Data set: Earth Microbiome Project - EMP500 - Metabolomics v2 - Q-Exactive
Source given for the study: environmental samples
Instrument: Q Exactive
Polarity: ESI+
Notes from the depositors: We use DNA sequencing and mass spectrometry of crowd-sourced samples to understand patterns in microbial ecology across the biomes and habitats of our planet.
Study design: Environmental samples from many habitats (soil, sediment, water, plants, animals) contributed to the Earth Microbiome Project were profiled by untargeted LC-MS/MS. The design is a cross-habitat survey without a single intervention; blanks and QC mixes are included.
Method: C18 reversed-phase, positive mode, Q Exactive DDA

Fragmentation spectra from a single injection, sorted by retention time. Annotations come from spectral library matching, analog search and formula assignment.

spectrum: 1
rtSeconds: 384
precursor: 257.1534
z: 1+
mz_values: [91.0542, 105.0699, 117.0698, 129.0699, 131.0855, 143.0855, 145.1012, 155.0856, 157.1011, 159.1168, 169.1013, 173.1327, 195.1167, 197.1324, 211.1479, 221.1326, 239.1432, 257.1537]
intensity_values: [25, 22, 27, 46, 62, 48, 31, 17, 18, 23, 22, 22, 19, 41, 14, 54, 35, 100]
annotation: ["C7H7+", "C8H9+", "C9H9+", "C10H9+", "C10H11+", "C11H11+", "C11H13+", "C12H11+", "C12H13+", "C12H15+ (loss of C5H6O2)", "C13H13+ (loss of C4H8O2)", "C13H17+ (loss of C4H4O2)", "C15H15+ (loss of C2H6O2)", "C15H17+ (loss of C2H4O2)", "C16H19+ (loss of CH2O2)", "C17H17+ (loss of 2 H2O)", "C17H19O+ (loss of H2O)", "C17H21O2+ precursor"]
Composition C17H21O2+; not identified further.

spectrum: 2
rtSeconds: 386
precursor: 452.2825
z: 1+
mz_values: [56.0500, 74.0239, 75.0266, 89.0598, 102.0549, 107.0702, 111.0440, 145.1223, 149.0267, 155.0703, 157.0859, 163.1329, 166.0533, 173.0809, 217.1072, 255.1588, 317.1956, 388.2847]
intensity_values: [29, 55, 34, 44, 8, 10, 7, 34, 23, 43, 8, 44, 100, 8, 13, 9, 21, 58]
annotation: ["C3H6N+", "C2H4NO2+", "C3H7S+", null, "C4H8NO2+", "C4H11O3+", "C6H7O2+", "C8H17O2+", "C5H9O3S+", "C8H11O3+", "C8H13O3+", "C8H19O3+", "C5H12NO3S+", "C8H13O4+", null, "C14H23O4+", null, "C24H38NO3+ (loss of CH4OS)"]
Composition C25H42NO4S+; not identified further.

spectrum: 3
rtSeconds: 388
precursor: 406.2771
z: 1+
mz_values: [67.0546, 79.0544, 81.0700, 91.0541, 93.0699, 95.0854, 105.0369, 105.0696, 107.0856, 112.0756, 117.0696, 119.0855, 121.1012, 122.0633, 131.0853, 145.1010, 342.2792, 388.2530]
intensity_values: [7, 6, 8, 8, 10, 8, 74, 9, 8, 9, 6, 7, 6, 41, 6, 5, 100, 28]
annotation: ["C5H7+", "C6H7+", "C6H9+", "C7H7+", "C7H9+", "C7H11+", "C4H9OS+", "C8H9+", "C8H11+", "C6H10NO+", "C9H9+", "C9H11+", "C9H13+", "C4H12NOS+", "C10H11+", "C11H13+", "C23H36NO+ (loss of CH4OS)", null]
Best ion formula, uncertain: C24H40NO2S+.

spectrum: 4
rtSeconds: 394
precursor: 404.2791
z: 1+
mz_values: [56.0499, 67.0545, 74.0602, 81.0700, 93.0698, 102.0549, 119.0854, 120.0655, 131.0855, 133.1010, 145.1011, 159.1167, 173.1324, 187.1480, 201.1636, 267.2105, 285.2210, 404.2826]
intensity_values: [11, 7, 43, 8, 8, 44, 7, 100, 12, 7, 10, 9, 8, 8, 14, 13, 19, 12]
annotation: [null, null, null, "C6H9+", "C7H9+", "C4H8NO2+", "C9H11+", "C4H10NO3+", "C10H11+", "C10H13+", "C11H13+", "C12H15+", "C13H17+", "C14H19+", "C15H21+", "C20H27+", "C20H29O+", "C24H38NO4+ precursor"]
Level 3: C24H37NO4 | [M+H]+ | FA 20:5 amide of threonine or isomer. Double-bond position and branching are not determined.

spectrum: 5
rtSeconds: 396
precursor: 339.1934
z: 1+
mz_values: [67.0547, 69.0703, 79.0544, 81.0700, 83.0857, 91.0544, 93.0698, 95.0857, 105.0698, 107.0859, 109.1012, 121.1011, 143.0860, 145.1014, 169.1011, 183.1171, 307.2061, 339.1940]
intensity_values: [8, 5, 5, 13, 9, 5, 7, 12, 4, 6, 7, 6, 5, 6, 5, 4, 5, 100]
annotation: ["C5H7+", "C5H9+", "C6H7+", "C6H9+", "C6H11+", "C7H7+", "C7H9+", "C7H11+", "C8H9+", "C8H11+", "C8H13+", "C9H13+", "C11H11+", "C11H13+", "C13H13+", "C14H15+", null, "C20H28NaO3+ precursor"]
C20H28NaO3+; most likely C20H28O3 as [M+Na]+. No structure assigned.
Possible structures for C20H28O3 [M+Na]+ (probability): Gibberellin A12 aldehyde, C=C1CC23CC1CCC2C1(C)CCCC(C)(C(=O)O)C1C3C=O, p=10%; 5,6-epoxyretinoate, CC(C=CC12OC1(C)CCCC2(C)C)=CC=CC(C)=CC(=O)O, p=5%; CC(C)(O)c1ccc2c(c1)CCC1C(C)(C(=O)O)CCCC21C, p=3%; other, p=82%

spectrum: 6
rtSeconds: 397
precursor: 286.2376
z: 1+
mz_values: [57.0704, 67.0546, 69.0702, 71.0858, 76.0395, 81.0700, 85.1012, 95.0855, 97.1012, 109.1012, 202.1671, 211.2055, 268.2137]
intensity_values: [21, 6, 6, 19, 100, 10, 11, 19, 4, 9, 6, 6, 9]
annotation: ["C4H9+", "C5H7+", "C5H9+", "C5H11+", "C2H6NO2+", "C6H9+", "C6H13+", "C7H11+", "C7H13+", "C8H13+", null, null, null]
Formula C16H31NO3, ion [M+H]+. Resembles Gly-C14:0 (CCCCCCCCCCCCCC(=O)NCC(=O)O) but not peak for peak; possibly an isomer. Branching and double-bond position are not determined by this spectrum.

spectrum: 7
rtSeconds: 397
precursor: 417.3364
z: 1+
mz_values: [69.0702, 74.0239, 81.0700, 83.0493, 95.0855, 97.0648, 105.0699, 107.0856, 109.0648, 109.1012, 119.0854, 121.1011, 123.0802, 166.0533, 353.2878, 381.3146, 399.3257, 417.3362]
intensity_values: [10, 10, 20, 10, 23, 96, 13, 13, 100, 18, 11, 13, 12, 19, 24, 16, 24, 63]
annotation: ["C5H9+", null, "C6H9+", "C5H7O+", "C7H11+", "C6H9O+", "C8H9+", "C8H11+", "C7H9O+", "C8H13+", "C9H11+", "C9H13+", "C8H11O+", null, null, null, null, "C27H45O3+ precursor"]
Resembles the [M+H]+ spectrum of testosterone 4-methylvalerate (CC(C)CCC(=O)OC1CCC2C3CCC4=CC(=O)CCC4(C)C3CCC12C, m/z 387.2894); the precursor differs by +C2H6. Likely C27H44O3, observed as [M+H]+. The formula is firmer than the structure.

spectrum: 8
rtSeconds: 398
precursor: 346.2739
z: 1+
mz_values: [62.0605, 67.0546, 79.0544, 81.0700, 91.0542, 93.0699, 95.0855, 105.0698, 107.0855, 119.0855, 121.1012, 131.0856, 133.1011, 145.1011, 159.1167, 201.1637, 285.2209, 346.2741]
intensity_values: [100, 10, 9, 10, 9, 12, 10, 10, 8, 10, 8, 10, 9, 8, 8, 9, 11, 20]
annotation: ["C2H8NO+", "C5H7+", "C6H7+", "C6H9+", "C7H7+", "C7H9+", "C7H11+", "C8H9+", "C8H11+", "C9H11+", "C9H13+", "C10H11+", "C10H13+", "C11H13+", "C12H15+", "C15H21+", "C20H29O+ (loss of C2H7NO)", "C22H36NO2+ precursor"]
Level 3: NAE 20:5 | C22H35NO2 | [M+H]+. Double-bond position and branching are not determined.

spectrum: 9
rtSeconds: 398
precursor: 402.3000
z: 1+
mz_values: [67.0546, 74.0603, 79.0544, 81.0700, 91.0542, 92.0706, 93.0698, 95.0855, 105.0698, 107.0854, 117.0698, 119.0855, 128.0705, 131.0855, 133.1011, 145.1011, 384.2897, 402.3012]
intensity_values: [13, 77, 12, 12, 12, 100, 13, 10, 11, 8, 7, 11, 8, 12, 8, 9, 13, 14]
annotation: ["C5H7+", "C3H8NO+", "C6H7+", "C6H9+", "C7H7+", "C3H10NO2+", "C7H9+", "C7H11+", "C8H9+", "C8H11+", "C9H9+", "C9H11+", "C6H10NO2+", "C10H11+", "C10H13+", "C11H13+", "C25H38NO2+ (loss of H2O)", "C25H40NO3+ precursor"]
Composition C25H40NO3+; not identified further.

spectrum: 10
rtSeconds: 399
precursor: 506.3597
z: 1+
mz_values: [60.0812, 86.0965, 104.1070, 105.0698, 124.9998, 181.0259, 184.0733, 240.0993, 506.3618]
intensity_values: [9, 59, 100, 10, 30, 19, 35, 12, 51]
annotation: ["C3H10N+", "C5H12N+", "C5H14NO+", "C8H9+", "C2H6O4P+", "C5H10O5P+", "C5H15NO4P+", "C8H19NO5P+", "C26H53NO6P+ precursor"]
C26H53NO6P+; most likely C26H52NO6P as [M+H]+. No structure assigned. Class: Glycerophospholipids.

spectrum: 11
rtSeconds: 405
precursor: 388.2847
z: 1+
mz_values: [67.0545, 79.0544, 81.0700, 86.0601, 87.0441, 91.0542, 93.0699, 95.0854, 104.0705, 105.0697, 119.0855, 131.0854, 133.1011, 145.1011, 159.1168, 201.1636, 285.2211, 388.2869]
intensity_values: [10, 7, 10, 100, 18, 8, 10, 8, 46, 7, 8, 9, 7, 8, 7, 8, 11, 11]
annotation: ["C5H7+", "C6H7+", "C6H9+", "C4H8NO+", "C4H7O2+", "C7H7+", "C7H9+", "C7H11+", "C4H10NO2+", "C8H9+", "C9H11+", "C10H11+", "C10H13+", "C11H13+", "C12H15+", "C15H21+", "C20H29O+", "C24H38NO3+ precursor"]
C24H38NO3+; most likely C24H37NO3 as [M+H]+. No structure assigned. Class: Carboxylic acids and derivatives.

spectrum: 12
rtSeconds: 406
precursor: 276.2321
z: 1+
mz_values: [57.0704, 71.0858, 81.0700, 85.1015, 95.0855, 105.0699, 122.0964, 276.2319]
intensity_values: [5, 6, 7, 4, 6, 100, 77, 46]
annotation: ["C4H9+", "C5H11+", "C6H9+", "C6H13+", "C7H11+", "C8H9+", "C8H12N+", "C18H30NO+ precursor"]
C18H29NO, seen as [M+H]+. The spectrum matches phenylethylamide 275, CCCCCCCCCC(=O)NCCc1ccccc1 (MSI level 2). A positional isomer or stereoisomer could give the same spectrum.

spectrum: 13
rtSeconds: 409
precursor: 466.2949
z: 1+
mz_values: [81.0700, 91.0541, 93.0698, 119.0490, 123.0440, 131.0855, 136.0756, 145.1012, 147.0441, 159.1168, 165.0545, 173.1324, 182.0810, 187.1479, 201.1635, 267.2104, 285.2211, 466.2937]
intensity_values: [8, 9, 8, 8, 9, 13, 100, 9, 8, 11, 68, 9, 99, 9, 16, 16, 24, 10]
annotation: ["C6H9+", "C7H7+", "C7H9+", "C8H7O+", "C7H7O2+", "C10H11+", "C8H10NO+", "C11H13+", "C9H7O2+", "C12H15+", "C9H9O3+", "C13H17+", "C9H12NO3+", "C14H19+", "C15H21+", "C20H27+", "C20H29O+", "C29H40NO4+ precursor"]
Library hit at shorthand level: FA 20:5 amide of tyrosine | C29H39NO4 | [M+H]+.

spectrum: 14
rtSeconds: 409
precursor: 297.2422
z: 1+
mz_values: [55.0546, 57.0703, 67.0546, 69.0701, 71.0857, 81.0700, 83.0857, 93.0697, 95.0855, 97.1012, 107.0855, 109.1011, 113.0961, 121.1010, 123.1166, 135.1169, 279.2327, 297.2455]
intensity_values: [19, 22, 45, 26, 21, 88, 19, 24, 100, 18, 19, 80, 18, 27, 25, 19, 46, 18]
annotation: ["C4H7+", "C4H9+", "C5H7+", "C5H9+", "C5H11+", "C6H9+", "C6H11+", "C7H9+", "C7H11+", "C7H13+", "C8H11+", "C8H13+", null, "C9H13+", "C9H15+", "C10H15+", "C18H31O2+ (loss of H2O)", "C18H33O3+ precursor"]
FA 18:2;O, C18H32O3, [M+H]+ (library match). The places of the oxygens and of any double bond are not determined.

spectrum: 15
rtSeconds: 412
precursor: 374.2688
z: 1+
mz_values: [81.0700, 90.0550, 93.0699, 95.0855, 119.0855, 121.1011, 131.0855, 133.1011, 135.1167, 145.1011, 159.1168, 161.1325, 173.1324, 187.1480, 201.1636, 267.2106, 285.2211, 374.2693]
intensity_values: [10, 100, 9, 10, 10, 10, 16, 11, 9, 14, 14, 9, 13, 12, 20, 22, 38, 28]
annotation: ["C6H9+", "C3H8NO2+", "C7H9+", "C7H11+", "C9H11+", "C9H13+", "C10H11+", "C10H13+", "C10H15+", "C11H13+", "C12H15+", "C12H17+", "C13H17+", "C14H19+", "C15H21+", "C20H27+", "C20H29O+ (loss of C3H7NO2)", "C23H36NO3+ precursor"]
C23H35NO3, [M+H]+: FA 20:5 amide of alanine or an isomer (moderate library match). Double-bond position and branching are not determined.

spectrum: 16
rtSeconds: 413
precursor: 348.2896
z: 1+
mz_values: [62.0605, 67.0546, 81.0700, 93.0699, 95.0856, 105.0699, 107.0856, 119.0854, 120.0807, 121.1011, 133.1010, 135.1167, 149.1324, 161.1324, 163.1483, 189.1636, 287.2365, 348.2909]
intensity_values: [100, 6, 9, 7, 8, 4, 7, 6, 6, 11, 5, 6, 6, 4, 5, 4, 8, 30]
annotation: ["C2H8NO+", "C5H7+", "C6H9+", "C7H9+", "C7H11+", "C8H9+", "C8H11+", "C9H11+", "C8H10N+", "C9H13+", "C10H13+", "C10H15+", "C11H17+", "C12H17+", "C12H19+", "C14H21+", "C20H31O+ (loss of C2H7NO)", "C22H38NO2+ precursor"]
Fragments are those of a N-acylethanolamine. Mass fits NAE 20:4, C22H37NO2, as [M+H]+.

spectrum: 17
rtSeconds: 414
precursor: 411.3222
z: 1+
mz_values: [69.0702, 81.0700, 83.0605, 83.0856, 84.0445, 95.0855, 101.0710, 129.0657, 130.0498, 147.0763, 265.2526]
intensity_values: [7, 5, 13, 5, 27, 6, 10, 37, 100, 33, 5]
annotation: ["C5H9+", "C6H9+", "C4H7N2+", "C6H11+", "C4H6NO+", "C7H11+", "C4H9N2O+", "C5H9N2O2+", "C5H8NO3+", "C5H11N2O3+", "C18H33O+"]
C23H43N2O4+; most likely C23H42N2O4 as [M+H]+. No structure assigned.

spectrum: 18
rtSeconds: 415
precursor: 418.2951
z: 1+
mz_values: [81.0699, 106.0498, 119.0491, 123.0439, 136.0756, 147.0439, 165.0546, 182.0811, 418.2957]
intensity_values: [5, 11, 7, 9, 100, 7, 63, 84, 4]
annotation: ["C6H9+", "C3H8NO3+", "C8H7O+", "C7H7O2+", "C8H10NO+", "C9H7O2+", "C9H9O3+", "C9H12NO3+", "C25H40NO4+ precursor"]
C25H40NO4+; most likely C25H39NO4 as [M+H]+. No structure assigned.

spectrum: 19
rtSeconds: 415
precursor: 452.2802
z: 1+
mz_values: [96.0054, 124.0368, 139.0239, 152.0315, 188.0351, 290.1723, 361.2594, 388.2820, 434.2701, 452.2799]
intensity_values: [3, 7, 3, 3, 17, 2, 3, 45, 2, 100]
annotation: ["C2H3NNaO2+", "C4H7NNaO2+", null, "C5H7NNaO3+", null, "C15H25NNaO3+", null, "C22H39NNaO3+ (loss of CH4OS)", "C23H41NNaO3S+ (loss of H2O)", "C23H43NNaO4S+ precursor"]
C23H43NNaO4S+; most likely C23H43NO4S as [M+Na]+. No structure assigned.

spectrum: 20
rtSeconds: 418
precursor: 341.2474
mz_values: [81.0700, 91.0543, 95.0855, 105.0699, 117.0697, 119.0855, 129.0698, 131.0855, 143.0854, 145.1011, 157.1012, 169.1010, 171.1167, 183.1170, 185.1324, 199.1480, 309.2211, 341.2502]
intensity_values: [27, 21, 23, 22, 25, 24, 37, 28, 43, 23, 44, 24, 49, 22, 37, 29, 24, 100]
No confident match or formula.

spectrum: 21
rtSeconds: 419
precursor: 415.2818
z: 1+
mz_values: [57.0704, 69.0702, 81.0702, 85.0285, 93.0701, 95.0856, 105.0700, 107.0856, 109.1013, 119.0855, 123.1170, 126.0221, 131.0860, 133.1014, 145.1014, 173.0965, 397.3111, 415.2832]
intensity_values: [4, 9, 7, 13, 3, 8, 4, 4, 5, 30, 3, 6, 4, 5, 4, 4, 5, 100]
annotation: ["C4H9+", "C5H9+", "C6H9+", "C4H5O2+", "C7H9+", "C7H11+", "C8H9+", "C8H11+", "C8H13+", "C9H11+", "C9H15+", null, "C10H11+", "C10H13+", "C11H13+", "C12H13O+", null, "C24H40NaO4+ precursor"]
C24H40NaO4+; most likely C24H40O4 as [M+Na]+. No structure assigned.
Possible structures for C24H40O4 [M+Na]+ (probability): COC(=O)CC(=O)CCCCC1C(=O)CCC1CCCCCCCC=C(C)C, p=7%; Isodeoxycholic acid, CC(CCC(=O)O)C1CCC2C3C(O)CC4CCCCC4(C)C3CC(O)C12C, p=3%; CC(CCC(=O)O)C1CCC2C3CCC4(O)CC(O)CCC4(C)C3CCC12C, p=3%; other, p=87%

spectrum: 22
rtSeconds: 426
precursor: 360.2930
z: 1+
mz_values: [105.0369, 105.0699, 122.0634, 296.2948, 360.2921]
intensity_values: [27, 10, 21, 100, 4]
annotation: ["C4H9OS+", "C8H9+", "C4H12NOS+", "C19H38NO+ (loss of CH4OS)", "C20H42NO2S+ precursor"]
C20H42NO2S+; most likely C20H41NO2S as [M+H]+. No structure assigned.
Possible structures for C20H41NO2S [M+H]+ (probability): CCCCCCCCCCCCCCCC(=O)NCCCS(C)=O (in silico), p=14%; other, p=86%

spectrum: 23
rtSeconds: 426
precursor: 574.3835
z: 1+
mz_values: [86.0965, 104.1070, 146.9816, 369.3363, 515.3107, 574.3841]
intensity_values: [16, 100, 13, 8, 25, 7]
annotation: ["C5H12N+", "C5H14NO+", "C2H5NaO4P+", "C23H45O3+", "C25H49NaO7P+ (loss of C3H9N)", "C28H58NNaO7P+ precursor"]
C28H58NNaO7P+; most likely C28H58NO7P as [M+Na]+. No structure assigned.

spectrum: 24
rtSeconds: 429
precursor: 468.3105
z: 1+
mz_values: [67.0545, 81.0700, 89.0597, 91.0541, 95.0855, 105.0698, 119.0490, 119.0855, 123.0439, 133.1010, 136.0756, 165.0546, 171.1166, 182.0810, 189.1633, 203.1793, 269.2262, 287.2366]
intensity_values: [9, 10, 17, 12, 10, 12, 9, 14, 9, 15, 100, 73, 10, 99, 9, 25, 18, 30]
annotation: ["C5H7+", "C6H9+", null, "C7H7+", "C7H11+", "C8H9+", "C8H7O+", "C9H11+", "C7H7O2+", "C10H13+", "C8H10NO+", "C9H9O3+", "C13H15+", "C9H12NO3+", "C14H21+", "C15H23+", "C20H29+", "C20H31O+"]
Lipid FA 20:4 amide of tyrosine (C29H41NO4, [M+H]+), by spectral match.

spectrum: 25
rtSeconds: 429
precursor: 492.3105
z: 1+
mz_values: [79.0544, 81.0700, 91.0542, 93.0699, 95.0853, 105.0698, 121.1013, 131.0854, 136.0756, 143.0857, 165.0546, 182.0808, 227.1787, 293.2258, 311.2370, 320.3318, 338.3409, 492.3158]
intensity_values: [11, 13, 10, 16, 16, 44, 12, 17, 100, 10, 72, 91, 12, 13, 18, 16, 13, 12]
annotation: ["C6H7+", "C6H9+", "C7H7+", "C7H9+", "C7H11+", "C8H9+", "C9H13+", "C10H11+", "C8H10NO+", "C11H11+", "C9H9O3+", "C9H12NO3+", "C17H23+", null, null, null, null, "C31H42NO4+ precursor"]
Tentative: FA 22:6 amide of tyrosine (C31H41NO4, [M+H]+).

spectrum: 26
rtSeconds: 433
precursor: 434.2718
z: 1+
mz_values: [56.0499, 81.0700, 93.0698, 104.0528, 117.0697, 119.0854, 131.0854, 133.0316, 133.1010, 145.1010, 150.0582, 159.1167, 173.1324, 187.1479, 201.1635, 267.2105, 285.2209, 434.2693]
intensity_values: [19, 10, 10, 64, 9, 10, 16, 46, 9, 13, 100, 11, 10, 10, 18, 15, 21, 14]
annotation: [null, "C6H9+", "C7H9+", "C4H10NS+", "C9H9+", "C9H11+", "C10H11+", "C5H9O2S+", "C10H13+", "C11H13+", "C5H12NO2S+", "C12H15+", "C13H17+", "C14H19+", "C15H21+", "C20H27+", "C20H29O+", "C25H40NO3S+ precursor"]
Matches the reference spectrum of FA 20:5 amide of methionine: C25H39NO3S, ion [M+H]+.

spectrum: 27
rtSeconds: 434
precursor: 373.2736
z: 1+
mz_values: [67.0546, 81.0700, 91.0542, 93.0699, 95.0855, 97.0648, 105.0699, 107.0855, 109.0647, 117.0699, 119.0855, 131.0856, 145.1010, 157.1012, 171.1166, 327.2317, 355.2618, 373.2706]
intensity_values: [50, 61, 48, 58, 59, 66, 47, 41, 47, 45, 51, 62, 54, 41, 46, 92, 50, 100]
No annotation.

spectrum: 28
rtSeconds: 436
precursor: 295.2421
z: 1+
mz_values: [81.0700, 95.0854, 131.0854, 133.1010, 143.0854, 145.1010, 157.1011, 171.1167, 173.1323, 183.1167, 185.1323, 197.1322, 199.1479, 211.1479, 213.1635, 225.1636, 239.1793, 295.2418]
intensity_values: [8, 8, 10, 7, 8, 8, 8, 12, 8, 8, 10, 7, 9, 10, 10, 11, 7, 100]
annotation: ["C6H9+", "C7H11+", "C10H11+", "C10H13+", "C11H11+", "C11H13+", "C12H13+", "C13H15+", "C13H17+", "C14H15+", "C14H17+", "C15H17+ (loss of C7H14)", "C15H19+ (loss of C7H12)", "C16H19+ (loss of C6H12)", "C16H21+ (loss of C6H10)", "C17H21+ (loss of C5H10)", "C18H23+ (loss of C4H8)", "C22H31+ precursor"]
Composition C22H31+; not identified further.

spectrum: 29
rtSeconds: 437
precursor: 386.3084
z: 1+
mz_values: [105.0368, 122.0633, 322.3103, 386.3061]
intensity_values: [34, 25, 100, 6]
annotation: ["C4H9OS+", "C4H12NOS+", "C21H40NO+ (loss of CH4OS)", "C22H44NO2S+ precursor"]
C22H44NO2S+; most likely C22H43NO2S as [M+H]+. No structure assigned.
Possible structures for C22H43NO2S [M+H]+ (probability): CCCCCCCCC=CCCCCCCCC(=O)NCCCS(C)=O (in silico), p=19%; other, p=81%
